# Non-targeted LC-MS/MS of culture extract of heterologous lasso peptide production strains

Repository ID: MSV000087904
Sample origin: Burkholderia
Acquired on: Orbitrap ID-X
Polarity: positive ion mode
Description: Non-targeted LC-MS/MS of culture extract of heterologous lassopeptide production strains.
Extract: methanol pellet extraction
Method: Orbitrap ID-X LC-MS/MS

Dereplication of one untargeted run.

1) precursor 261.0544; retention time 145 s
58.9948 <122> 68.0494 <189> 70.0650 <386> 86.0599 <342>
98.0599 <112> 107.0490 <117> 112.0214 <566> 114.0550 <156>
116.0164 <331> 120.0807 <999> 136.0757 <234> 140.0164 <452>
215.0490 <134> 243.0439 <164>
C9H13N2O5S+; most likely C9H12N2O5S as [M+H]+. No structure assigned.
Annotated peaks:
  243.0439 = C9H11N2O4S+ loss of H2O
  215.0490 = C8H11N2O3S+ loss of CH2O2
  140.0164 = C6H6NOS+
  136.0757 = C8H10NO+
  120.0807 = C8H10N+
  116.0164 = C4H6NOS+
  114.0550 = C5H8NO2+
  112.0214 = C5H6NS+
  107.0490 = C7H7O+
  98.0599 = C5H8NO+
  86.0599 = C4H8NO+
  70.0650 = C4H8N+
  68.0494 = C4H6N+
  58.9948 = C2H3S+

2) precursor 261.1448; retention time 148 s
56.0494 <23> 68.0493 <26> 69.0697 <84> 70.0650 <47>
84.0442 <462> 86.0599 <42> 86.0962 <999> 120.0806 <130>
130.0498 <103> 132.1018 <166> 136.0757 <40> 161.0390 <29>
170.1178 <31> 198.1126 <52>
Tentative: gamma-Glutamylleucine (C11H20N2O5, [M+H]+), CC(C)CC(NC(=O)CCC(N)C(=O)O)C(=O)O, or a close isomer.
Annotated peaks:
  198.1126 = C10H16NO3+ loss of CH5NO2
  170.1178 = C9H16NO2+ loss of C2H5NO3
  132.1018 = C6H14NO2+
  130.0498 = C5H8NO3+
  86.0962 = C5H12N+
  86.0599 = C4H8NO+
  84.0442 = C4H6NO+
  56.0494 = C3H6N+

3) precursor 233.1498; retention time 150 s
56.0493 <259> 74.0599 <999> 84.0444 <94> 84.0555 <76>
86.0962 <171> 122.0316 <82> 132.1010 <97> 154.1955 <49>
The ion is C10H21N2O4+.
Annotated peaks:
  132.1010 = C6H14NO2+
  86.0962 = C5H12N+
  84.0444 = C4H6NO+
  74.0599 = C3H8NO+
  56.0493 = C3H6N+
